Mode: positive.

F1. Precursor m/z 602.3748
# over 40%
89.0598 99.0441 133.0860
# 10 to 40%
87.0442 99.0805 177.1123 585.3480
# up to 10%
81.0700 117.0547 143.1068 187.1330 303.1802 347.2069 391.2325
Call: Ion C27H56NO13+, likely [M+NH4]+ of C27H52O13; structure open. tR 406 s.
Annotated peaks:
- 81.0700 = C6H9+
- 87.0442 = C4H7O2+
- 89.0598 = C4H9O2+
- 99.0441 = C5H7O2+
- 99.0805 = C6H11O+
- 117.0547 = C5H9O3+
- 133.0860 = C6H13O3+
- 143.1068 = C8H15O2+
- 177.1123 = C8H17O4+
- 187.1330 = C10H19O3+
- 303.1802 = C15H27O6+
- 585.3480 = C27H53O13+

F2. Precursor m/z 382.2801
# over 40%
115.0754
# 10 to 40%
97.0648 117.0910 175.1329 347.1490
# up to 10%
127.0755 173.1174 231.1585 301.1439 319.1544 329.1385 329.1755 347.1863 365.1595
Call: Ion C18H40NO7+, likely [M+NH4]+ of C18H36O7; structure open. Likely class: Organooxygen compounds. tR 392 s.
Annotated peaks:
- 97.0648 = C6H9O+
- 115.0754 = C6H11O2+
- 117.0910 = C6H13O2+
- 127.0755 = C7H11O2+
- 173.1174 = C9H17O3+
- 175.1329 = C9H19O3+
Candidates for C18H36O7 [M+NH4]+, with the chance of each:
- CC(O)COC(C)COC(C)COC(C)COC(C)COCC1CO1 (in silico): 0.07
- CC(O)COC(C)COCC(C)OCC(C)OCC1COC(C)(C)O1: 0.04
- CC(=O)COCC(C)OCC(C)OCC(C)OCC(C)OCC(C)O (in silico): 0.03
- other: 0.86

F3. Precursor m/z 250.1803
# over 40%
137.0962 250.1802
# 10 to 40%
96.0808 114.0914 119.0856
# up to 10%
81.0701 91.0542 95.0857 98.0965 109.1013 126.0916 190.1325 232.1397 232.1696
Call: Ion formula C15H24NO2+; adduct and structure open. tR 402 s.
Annotated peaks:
- 81.0701 = C6H9+
- 91.0542 = C7H7+
- 95.0857 = C7H11+
- 96.0808 = C6H10N+
- 98.0965 = C6H12N+
- 109.1013 = C8H13+
- 114.0914 = C6H12NO+
- 119.0856 = C9H11+
- 126.0916 = C7H12NO+
- 137.0962 = C9H13O+
- 232.1696 = C15H22NO+
- 250.1802 = precursor

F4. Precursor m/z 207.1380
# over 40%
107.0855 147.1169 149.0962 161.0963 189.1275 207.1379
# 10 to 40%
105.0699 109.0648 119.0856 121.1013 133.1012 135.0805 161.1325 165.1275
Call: Ion formula C13H19O2+; adduct and structure open. tR 393 s.
Annotated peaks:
- 105.0699 = C8H9+
- 107.0855 = C8H11+
- 109.0648 = C7H9O+
- 119.0856 = C9H11+
- 133.1012 = C10H13+
- 135.0805 = C9H11O+
- 147.1169 = C11H15+
- 149.0962 = C10H13O+
- 161.0963 = C11H13O+
- 161.1325 = C12H17+
- 165.1275 = C11H17O+
- 189.1275 = C13H17O+
- 207.1379 = precursor

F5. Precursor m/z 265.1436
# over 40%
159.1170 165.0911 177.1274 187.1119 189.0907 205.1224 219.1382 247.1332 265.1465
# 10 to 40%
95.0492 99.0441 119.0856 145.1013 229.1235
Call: Not annotated. tR 392 s.

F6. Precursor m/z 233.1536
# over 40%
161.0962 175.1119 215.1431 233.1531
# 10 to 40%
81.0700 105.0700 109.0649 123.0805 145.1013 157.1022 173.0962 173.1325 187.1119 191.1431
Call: Ion formula C15H21O2+; adduct and structure open. tR 387 s.
Annotated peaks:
- 81.0700 = C6H9+
- 105.0700 = C8H9+
- 109.0649 = C7H9O+
- 145.1013 = C11H13+
- 157.1022 = C12H13+
- 161.0962 = C11H13O+
- 173.0962 = C12H13O+
- 173.1325 = C13H17+
- 175.1119 = C12H15O+
- 187.1119 = C13H15O+
- 191.1431 = C13H19O+
- 215.1431 = C15H19O+
- 233.1531 = precursor

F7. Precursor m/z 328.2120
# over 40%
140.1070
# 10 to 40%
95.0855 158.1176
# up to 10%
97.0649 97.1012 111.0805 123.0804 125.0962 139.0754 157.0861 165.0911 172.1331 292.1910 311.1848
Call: Ion formula C17H30NO5+; adduct and structure open. tR 402 s.
Annotated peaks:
- 95.0855 = C7H11+
- 97.1012 = C7H13+
- 139.0754 = C8H11O2+
- 140.1070 = C8H14NO+
- 157.0861 = C8H13O3+
- 158.1176 = C8H16NO2+
- 292.1910 = C17H26NO3+
- 311.1848 = C17H27O5+

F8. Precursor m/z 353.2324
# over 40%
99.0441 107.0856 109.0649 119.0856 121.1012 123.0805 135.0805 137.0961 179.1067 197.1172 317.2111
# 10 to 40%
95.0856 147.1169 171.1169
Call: Ion C20H33O5+, likely [M+H]+ of C20H32O5; structure open. tR 405 s.
Annotated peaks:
- 95.0856 = C7H11+
- 99.0441 = C5H7O2+
- 107.0856 = C8H11+
- 109.0649 = C7H9O+
- 119.0856 = C9H11+
- 135.0805 = C9H11O+
- 137.0961 = C9H13O+
- 147.1169 = C11H15+
- 171.1169 = C13H15+
- 179.1067 = C11H15O2+
- 197.1172 = C11H17O3+
- 317.2111 = C20H29O3+

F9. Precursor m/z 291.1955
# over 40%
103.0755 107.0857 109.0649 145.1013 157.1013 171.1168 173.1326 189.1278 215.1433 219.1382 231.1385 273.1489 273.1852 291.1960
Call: Ion formula C18H27O3+; adduct and structure open. tR 398 s.
Annotated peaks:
- 103.0755 = C5H11O2+
- 107.0857 = C8H11+
- 109.0649 = C7H9O+
- 145.1013 = C11H13+
- 157.1013 = C12H13+
- 171.1168 = C13H15+
- 173.1326 = C13H17+
- 189.1278 = C13H17O+
- 215.1433 = C15H19O+
- 219.1382 = C14H19O2+
- 231.1385 = C15H19O2+
- 273.1852 = C18H25O2+
- 291.1960 = precursor

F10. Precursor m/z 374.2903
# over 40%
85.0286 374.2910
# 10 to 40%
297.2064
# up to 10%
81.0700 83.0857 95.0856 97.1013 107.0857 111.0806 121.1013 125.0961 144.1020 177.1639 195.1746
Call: CAR 13:0;O, C20H39NO5, [M+H]+; acylcarnitine by its class-specific fragments. tR 400 s.
Annotated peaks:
- 85.0286 = C4H5O2+
- 95.0856 = C7H11+
- 107.0857 = C8H11+
- 177.1639 = C13H21+
- 195.1746 = C13H23O+
- 297.2064 = C17H29O4+
- 374.2910 = precursor

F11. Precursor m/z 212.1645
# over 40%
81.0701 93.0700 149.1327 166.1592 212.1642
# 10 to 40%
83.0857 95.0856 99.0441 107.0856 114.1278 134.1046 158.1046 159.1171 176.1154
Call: Ion formula C12H22NO2+; adduct and structure open. tR 406 s.
Annotated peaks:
- 81.0701 = C6H9+
- 83.0857 = C6H11+
- 93.0700 = C7H9+
- 95.0856 = C7H11+
- 99.0441 = C5H7O2+
- 107.0856 = C8H11+
- 114.1278 = C7H16N+
- 149.1327 = C11H17+
- 159.1171 = C12H15+
- 166.1592 = C11H20N+
- 212.1642 = precursor

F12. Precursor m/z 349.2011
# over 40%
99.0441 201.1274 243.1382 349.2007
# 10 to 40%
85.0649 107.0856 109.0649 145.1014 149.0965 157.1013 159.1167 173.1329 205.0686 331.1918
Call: Ion formula C20H29O5+; adduct and structure open. tR 394 s.
Annotated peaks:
- 85.0649 = C5H9O+
- 99.0441 = C5H7O2+
- 107.0856 = C8H11+
- 109.0649 = C7H9O+
- 145.1014 = C11H13+
- 149.0965 = C10H13O+
- 157.1013 = C12H13+
- 159.1167 = C12H15+
- 173.1329 = C13H17+
- 201.1274 = C14H17O+
- 243.1382 = C16H19O2+
- 349.2007 = precursor

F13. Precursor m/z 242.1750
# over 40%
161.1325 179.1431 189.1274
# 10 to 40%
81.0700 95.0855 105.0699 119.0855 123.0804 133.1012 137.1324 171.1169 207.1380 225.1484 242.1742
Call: Ion formula C13H24NO3+; adduct and structure open. tR 389 s.
Annotated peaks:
- 81.0700 = C6H9+
- 95.0855 = C7H11+
- 105.0699 = C8H9+
- 119.0855 = C9H11+
- 133.1012 = C10H13+
- 137.1324 = C10H17+
- 161.1325 = C12H17+
- 171.1169 = C13H15+
- 179.1431 = C12H19O+
- 189.1274 = C13H17O+
- 207.1380 = C13H19O2+
- 225.1484 = C13H21O3+
- 242.1742 = precursor

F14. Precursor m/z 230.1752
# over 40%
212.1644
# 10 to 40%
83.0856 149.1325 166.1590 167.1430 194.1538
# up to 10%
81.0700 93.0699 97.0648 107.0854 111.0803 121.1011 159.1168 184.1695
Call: Ion C12H24NO3+, likely [M+H]+ of C12H23NO3; structure open. Likely class: Fatty Acyls. tR 400 s.
Annotated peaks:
- 81.0700 = C6H9+
- 83.0856 = C6H11+
- 93.0699 = C7H9+
- 97.0648 = C6H9O+
- 107.0854 = C8H11+
- 111.0803 = C7H11O+
- 149.1325 = C11H17+
- 159.1168 = C12H15+
- 166.1590 = C11H20N+
- 167.1430 = C11H19O+
- 184.1695 = C11H22NO+
- 194.1538 = C12H20NO+
- 212.1644 = C12H22NO2+
Candidates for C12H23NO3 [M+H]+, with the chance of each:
- 12-amino-12-oxododecanoic acid, NC(=O)CCCCCCCCCCC(=O)O (in silico): 0.21
- other: 0.79

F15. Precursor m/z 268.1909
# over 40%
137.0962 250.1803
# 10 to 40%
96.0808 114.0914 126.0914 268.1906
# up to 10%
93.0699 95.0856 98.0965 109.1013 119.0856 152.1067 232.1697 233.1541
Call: Ion formula C15H26NO3+; adduct and structure open. tR 392 s.
Annotated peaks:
- 96.0808 = C6H10N+
- 98.0965 = C6H12N+
- 109.1013 = C8H13+
- 114.0914 = C6H12NO+
- 119.0856 = C9H11+
- 126.0914 = C7H12NO+
- 137.0962 = C9H13O+
- 250.1803 = C15H24NO2+
- 268.1906 = precursor
Candidates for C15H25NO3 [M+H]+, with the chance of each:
- 2-[1-[(2-oxoazepan-1-yl)methyl]cyclohexyl]acetic acid, O=C(O)CC1(CN2CCCCCC2=O)CCCCC1: 0.15
- other: 0.85

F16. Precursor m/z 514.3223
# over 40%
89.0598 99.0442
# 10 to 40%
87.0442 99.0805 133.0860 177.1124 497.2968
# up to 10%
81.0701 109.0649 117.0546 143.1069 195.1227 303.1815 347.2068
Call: Ion C23H48NO11+, likely [M+NH4]+ of C23H44O11; structure open. tR 395 s.
Annotated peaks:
- 81.0701 = C6H9+
- 87.0442 = C4H7O2+
- 89.0598 = C4H9O2+
- 99.0442 = C5H7O2+
- 99.0805 = C6H11O+
- 117.0546 = C5H9O3+
- 133.0860 = C6H13O3+
- 143.1069 = C8H15O2+
- 177.1124 = C8H17O4+
- 195.1227 = C8H19O5+
- 497.2968 = C23H45O11+

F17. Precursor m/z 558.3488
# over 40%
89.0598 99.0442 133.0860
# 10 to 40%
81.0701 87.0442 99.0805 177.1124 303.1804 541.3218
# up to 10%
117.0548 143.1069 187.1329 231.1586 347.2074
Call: Ion C25H52NO12+, likely [M+NH4]+ of C25H48O12; structure open. tR 401 s.
Annotated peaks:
- 81.0701 = C6H9+
- 87.0442 = C4H7O2+
- 89.0598 = C4H9O2+
- 99.0442 = C5H7O2+
- 99.0805 = C6H11O+
- 117.0548 = C5H9O3+
- 133.0860 = C6H13O3+
- 143.1069 = C8H15O2+
- 177.1124 = C8H17O4+
- 187.1329 = C10H19O3+
- 303.1804 = C15H27O6+
- 541.3218 = C25H49O12+

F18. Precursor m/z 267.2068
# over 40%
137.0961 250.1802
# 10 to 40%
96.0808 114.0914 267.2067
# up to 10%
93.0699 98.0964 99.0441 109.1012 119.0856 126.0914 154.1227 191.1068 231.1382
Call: Ion formula C15H27N2O2+; adduct and structure open. tR 400 s.
Annotated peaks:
- 96.0808 = C6H10N+
- 99.0441 = C5H7O2+
- 109.1012 = C8H13+
- 114.0914 = C6H12NO+
- 119.0856 = C9H11+
- 126.0914 = C7H12NO+
- 137.0961 = C9H13O+
- 250.1802 = C15H24NO2+
- 267.2067 = precursor

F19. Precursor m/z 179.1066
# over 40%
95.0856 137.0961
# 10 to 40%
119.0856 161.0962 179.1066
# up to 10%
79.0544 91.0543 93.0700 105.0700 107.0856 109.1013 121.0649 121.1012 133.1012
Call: Ion formula C11H15O2+; adduct and structure open. tR 390 s.
Annotated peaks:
- 95.0856 = C7H11+
- 119.0856 = C9H11+
- 133.1012 = C10H13+
- 137.0961 = C9H13O+
- 161.0962 = C11H13O+
- 179.1066 = precursor

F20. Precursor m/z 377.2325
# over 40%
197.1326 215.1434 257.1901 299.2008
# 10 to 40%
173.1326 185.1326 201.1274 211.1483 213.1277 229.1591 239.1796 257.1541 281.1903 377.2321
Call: Ion formula C22H33O5+; adduct and structure open. tR 401 s.
Annotated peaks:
- 173.1326 = C13H17+
- 185.1326 = C14H17+
- 197.1326 = C15H17+
- 201.1274 = C14H17O+
- 211.1483 = C16H19+
- 213.1277 = C15H17O+
- 215.1434 = C15H19O+
- 229.1591 = C16H21O+
- 239.1796 = C18H23+
- 257.1541 = C17H21O2+
- 257.1901 = C18H25O+
- 281.1903 = C20H25O+
- 299.2008 = C20H27O2+
- 377.2321 = precursor

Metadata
Source given for the study: environmental samples
MS platform: Q Exactive
Study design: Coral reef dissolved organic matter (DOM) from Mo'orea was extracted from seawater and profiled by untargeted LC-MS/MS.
Method: Q Exactive LC-MS/MS, PPL extract
Material: seawater DOM (PPL extract)
Setting: coral reef, Mo'orea
Study: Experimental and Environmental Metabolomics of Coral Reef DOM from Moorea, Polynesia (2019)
